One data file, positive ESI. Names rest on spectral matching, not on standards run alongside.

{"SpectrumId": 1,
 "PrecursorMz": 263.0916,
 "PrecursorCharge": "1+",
 "msms": [[139.0390, 100, "C7H7O3+"], [123.0443, 24, "C7H7O2+"], [125.0599, 22, "C7H9O2+"], [263.0914, 20, "C14H15O5+ (precursor)"], [141.0546, 17, "C7H9O3+"], [124.0520, 9], [111.0444, 4, "C6H7O2+"], [140.0468, 4], [244.0686, 4]]}
Putatively violaceol-II (C14H14O5, [M+H]+): c1(O)cc(C)cc(O)c1Oc1cc(C)cc(O)c1O The isomer violaceol i (Cc1cc(O)c(O)c(Oc2cc(C)cc(O)c2O)c1) fits about as well. (Benzenoids > Benzene and substituted derivatives). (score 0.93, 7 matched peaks). Eluted at 32.3 min.

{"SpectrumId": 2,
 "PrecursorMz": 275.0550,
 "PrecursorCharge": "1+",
 "msms": [[275.0549, 100, "C14H11O6+ (precursor)"], [229.0496, 75, "C13H9O4+ (loss of CH2O2)"], [247.0601, 22, "C13H11O5+ (loss of CO)"], [201.0547, 7, "C12H9O3+ (loss of C2H2O3)"], [230.0529, 3]]}
The ion is C14H11O6+. Eluted at 32.4 min.

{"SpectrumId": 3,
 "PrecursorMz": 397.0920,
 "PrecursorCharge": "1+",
 "msms": [[397.0919, 100, "C21H17O8+ (precursor)"], [323.0913, 91, "C19H15O5+ (loss of C2H2O3)"], [245.0445, 78, "C13H9O5+"], [351.0862, 45, "C20H15O6+ (loss of CH2O2)"], [379.1151, 38], [379.0813, 36, "C21H15O7+ (loss of H2O)"], [334.0133, 34], [369.0969, 31, "C20H17O7+ (loss of CO)"], [273.0393, 30, "C14H9O6+"], [287.0549, 20, "C15H11O6+"]]}
The ion is C21H17O8+. Eluted at 32.4 min.

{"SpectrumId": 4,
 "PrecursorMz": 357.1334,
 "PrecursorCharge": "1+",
 "msms": [[179.0703, 100, "C10H11O3+"], [334.0132, 21], [249.1849, 21], [316.0027, 9], [177.0911, 5, "C11H13O2+"], [250.1882, 5], [339.1226, 4, "C20H19O5+ (loss of H2O)"], [161.0962, 4, "C11H13O+"], [317.0104, 4], [329.1020, 3]]}
The ion is C20H21O6+. Eluted at 32.5 min.

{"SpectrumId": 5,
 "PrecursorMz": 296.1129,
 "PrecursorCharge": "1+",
 "msms": [[279.0862, 100, "C14H15O6+ (loss of NH3)"], [261.0756, 83, "C14H13O5+ (loss of H2O + NH3)"], [141.0546, 66, "C7H9O3+"], [139.0390, 42, "C7H7O3+"], [123.0442, 35, "C7H7O2+"], [235.0964, 23, "C13H15O4+ (loss of CH3NO2)"], [233.0808, 20, "C13H13O4+ (loss of CH5NO2)"], [217.0859, 17, "C13H13O3+ (loss of CH5NO3)"], [95.0496, 11, "C6H7O+"], [111.0444, 7, "C6H7O2+"]]}
C14H18NO6+; most likely C14H14O6 as [M+NH4]+. No structure assigned. Eluted at 32.5 min.

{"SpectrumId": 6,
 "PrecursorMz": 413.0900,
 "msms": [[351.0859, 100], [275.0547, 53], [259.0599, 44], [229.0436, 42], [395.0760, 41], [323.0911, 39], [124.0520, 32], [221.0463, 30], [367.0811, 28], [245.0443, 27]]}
Unknown. Eluted at 32.6 min.

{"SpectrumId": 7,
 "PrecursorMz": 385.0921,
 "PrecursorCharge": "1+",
 "msms": [[385.0917, 100, "C20H17O8+ (precursor)"], [357.0968, 66, "C19H17O7+ (loss of CO)"], [329.1020, 18, "C18H17O6+ (loss of C2O2)"], [247.0602, 10, "C13H11O5+"], [139.0390, 7, "C7H7O3+"], [339.0866, 6, "C19H15O6+ (loss of CH2O2)"], [261.0396, 6, "C13H9O6+"], [273.0758, 5, "C15H13O5+"], [287.0914, 5, "C16H15O5+ (loss of C4H2O3)"], [179.0704, 3, "C10H11O3+"]]}
The ion is C20H17O8+. Eluted at 32.6 min.

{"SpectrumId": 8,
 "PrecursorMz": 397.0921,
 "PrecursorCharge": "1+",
 "msms": [[245.0444, 100, "C13H9O5+"], [397.0919, 82, "C21H17O8+ (precursor)"], [323.0913, 39, "C19H15O5+ (loss of C2H2O3)"], [379.1151, 35], [379.0813, 32, "C21H15O7+ (loss of H2O)"], [369.0969, 30, "C20H17O7+ (loss of CO)"], [334.0133, 29], [351.0862, 25, "C20H15O6+ (loss of CH2O2)"], [273.0393, 23, "C14H9O6+"], [287.0549, 10, "C15H11O6+"]]}
C21H17O8+; most likely C21H16O8 as [M+H]+. No structure assigned. Eluted at 32.7 min.
Chance of each structure for C21H16O8 [M+H]+: 0.20 CC1=CC(=O)C2(O)C(=O)C3=C(O)C(=O)C4=C(Oc5cc(C)cc(O)c5O4)C3(C)C12 | 0.06 CC1=CC(=O)C2(O)C(=O)C3=C(O)C(=O)C4=C(Oc5c(O)cc(C)cc5O4)C3(C)C12 | 0.74 other

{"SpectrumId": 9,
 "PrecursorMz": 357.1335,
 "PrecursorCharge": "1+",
 "msms": [[179.0703, 100, "C10H11O3+"], [249.1848, 22], [334.0132, 22], [316.0027, 11], [177.0911, 5, "C11H13O2+"], [339.1225, 5, "C20H19O5+ (loss of H2O)"], [317.0104, 5], [250.1883, 5], [161.0961, 4, "C11H13O+"], [335.0187, 3]]}
The ion is C20H21O6+. Eluted at 32.8 min.

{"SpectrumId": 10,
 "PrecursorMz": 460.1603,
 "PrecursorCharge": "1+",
 "msms": [[425.1230, 100, "C23H21O8+ (loss of H2O + NH3)"], [287.0913, 85, "C16H15O5+"], [303.0863, 80, "C16H15O6+"], [443.1336, 57, "C23H23O9+ (loss of NH3)"], [167.0703, 44, "C9H11O3+"], [275.0913, 41, "C15H15O5+"], [259.0965, 41, "C15H15O4+"], [285.0757, 39, "C16H13O5+"], [407.1126, 39, "C23H19O7+ (loss of 2 H2O + NH3)"], [286.0834, 36, "C16H14O5+•"]]}
C23H26NO9+; most likely C23H22O9 as [M+NH4]+. No structure assigned. Eluted at 32.8 min.

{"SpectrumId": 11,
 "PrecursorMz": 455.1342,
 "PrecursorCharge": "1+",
 "msms": [[179.0703, 100, "C10H11O3+"], [151.0754, 27, "C9H11O2+"], [437.1231, 27, "C24H21O8+ (loss of H2O)"], [256.1094, 21, "C16H16O3+•"], [199.1330, 13], [180.0737, 7], [275.0549, 7, "C14H11O6+"], [276.0583, 4], [165.0548, 4], [284.1044, 4]]}
The ion is C24H23O9+. Eluted at 32.8 min.

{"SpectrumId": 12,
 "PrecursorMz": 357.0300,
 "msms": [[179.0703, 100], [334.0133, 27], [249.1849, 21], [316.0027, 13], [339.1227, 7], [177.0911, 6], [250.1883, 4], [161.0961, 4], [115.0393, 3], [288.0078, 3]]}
Not annotated. Eluted at 32.8 min.

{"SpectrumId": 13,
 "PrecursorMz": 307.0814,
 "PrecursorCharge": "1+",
 "msms": [[289.0706, 100, "C15H13O6+ (loss of H2O)"], [275.0550, 24, "C14H11O6+ (loss of CH4O)"], [141.0547, 19, "C7H9O3+"], [261.0758, 15, "C14H13O5+ (loss of CH2O2)"], [247.0601, 13, "C13H11O5+ (loss of C2H4O2)"], [167.0340, 11, "C8H7O4+"], [307.0812, 10, "C15H15O7+ (precursor)"], [274.0472, 6], [123.0443, 6, "C7H7O2+"], [185.0446, 5, "C8H9O5+"]]}
C15H15O7+; most likely C15H14O7 as [M+H]+. No structure assigned. Eluted at 32.8 min.

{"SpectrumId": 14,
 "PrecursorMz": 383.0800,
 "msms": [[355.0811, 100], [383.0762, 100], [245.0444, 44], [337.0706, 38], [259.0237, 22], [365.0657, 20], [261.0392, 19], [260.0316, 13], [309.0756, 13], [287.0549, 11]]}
No confident match or formula. Eluted at 32.9 min.

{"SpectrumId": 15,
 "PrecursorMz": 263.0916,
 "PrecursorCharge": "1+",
 "msms": [[139.0390, 100, "C7H7O3+"], [123.0443, 42, "C7H7O2+"], [141.0546, 25, "C7H9O3+"], [263.0914, 22, "C14H15O5+ (precursor)"], [125.0599, 13, "C7H9O2+"], [124.0520, 10, "C7H8O2+•"], [140.0469, 6], [111.0444, 4, "C6H7O2+"], [244.0686, 4], [140.0423, 2]]}
Level 2: violaceol-II | C14H14O5 | [M+H]+ | Cc1cc(O)c(O)c(Oc2c(O)cc(C)cc2O)c1 Alternative with the same formula: violaceol i (Cc1cc(O)c(O)c(Oc2cc(C)cc(O)c2O)c1). Belongs to Benzene and substituted derivatives. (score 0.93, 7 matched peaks). Eluted at 32.9 min.

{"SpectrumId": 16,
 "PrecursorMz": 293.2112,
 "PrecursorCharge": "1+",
 "msms": [[275.2005, 100, "C18H27O2+ (loss of H2O)"], [157.0496, 93], [163.1481, 90, "C12H19+"], [137.0598, 76, "C8H9O2+"], [81.0705, 59, "C6H9+"], [67.0550, 38, "C5H7+"], [257.1900, 32, "C18H25O+ (loss of 2 H2O)"], [248.1281, 29], [109.0651, 27, "C7H9O+"], [239.1794, 26, "C18H23+ (loss of 3 H2O)"]]}
The ion is C18H29O3+. Eluted at 32.9 min.

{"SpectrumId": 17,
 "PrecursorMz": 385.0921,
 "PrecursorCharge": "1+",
 "msms": [[385.0917, 100, "C20H17O8+ (precursor)"], [357.0969, 93, "C19H17O7+ (loss of CO)"], [139.0390, 62, "C7H7O3+"], [329.1019, 27, "C18H17O6+ (loss of C2O2)"], [247.0602, 15, "C13H11O5+"], [356.0847, 10], [339.0867, 10, "C19H15O6+ (loss of CH2O2)"], [261.0394, 7, "C13H9O6+"], [273.0755, 6, "C15H13O5+"], [287.0916, 5, "C16H15O5+ (loss of C4H2O3)"]]}
The ion is C20H17O8+. Eluted at 32.9 min.

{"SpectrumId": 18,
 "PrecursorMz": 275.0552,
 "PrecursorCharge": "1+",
 "msms": [[275.0549, 100, "C14H11O6+ (precursor)"], [229.0495, 73, "C13H9O4+ (loss of CH2O2)"], [247.0601, 21, "C13H11O5+ (loss of CO)"], [201.0546, 8, "C12H9O3+ (loss of C2H2O3)"], [230.0528, 3], [231.0652, 2], [137.0598, 1]]}
The ion is C14H11O6+. Eluted at 33.0 min.

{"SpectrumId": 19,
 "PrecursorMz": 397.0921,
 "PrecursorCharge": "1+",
 "msms": [[323.0912, 100, "C19H15O5+ (loss of C2H2O3)"], [351.0862, 80, "C20H15O6+ (loss of CH2O2)"], [397.0918, 59, "C21H17O8+ (precursor)"], [287.0549, 56, "C15H11O6+"], [109.0288, 38, "C6H5O2+"], [369.0968, 28, "C20H17O7+ (loss of CO)"], [245.0444, 21, "C13H9O5+"], [379.0813, 16, "C21H15O7+ (loss of H2O)"], [260.0678, 14, "C14H12O5+•"], [295.0964, 11, "C18H15O4+"]]}
C21H17O8+; most likely C21H16O8 as [M+H]+. No structure assigned. Eluted at 33.0 min.
Chance of each structure for C21H16O8 [M+H]+: 0.26 CC1=CC(=O)C2(O)C(=O)C3=C(O)C(=O)C4=C(Oc5cc(C)cc(O)c5O4)C3(C)C12 | 0.17 CC1=CC(=O)C2(O)C(=O)C3=C(O)C(=O)C4=C(Oc5c(O)cc(C)cc5O4)C3(C)C12 | 0.57 other

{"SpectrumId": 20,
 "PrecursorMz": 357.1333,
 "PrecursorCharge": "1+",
 "msms": [[179.0703, 100, "C10H11O3+"], [249.1848, 26], [334.0132, 12], [339.1226, 9, "C20H19O5+ (loss of H2O)"], [177.0911, 6, "C11H13O2+"], [316.0027, 5], [250.1883, 5], [161.0961, 5, "C11H13O+"], [115.0393, 3], [176.1198, 3]]}
The ion is C20H21O6+. Eluted at 33.0 min.

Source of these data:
Sample origin: Aspergillus nidulans
Mass spectrometer: Q Exactive
Preparation in this study: Organic solvent extracts of fungal cultures analysed by LC-MS/MS on a Q Exactive.
Strain: FGSC A4
Genotype: rpdA knockdown
Extract: organic solvent extract
Data set: Effect of HDAC inhibition on metabolome of Aspergillus nidulans and discovery of many aspercryptins
Accession: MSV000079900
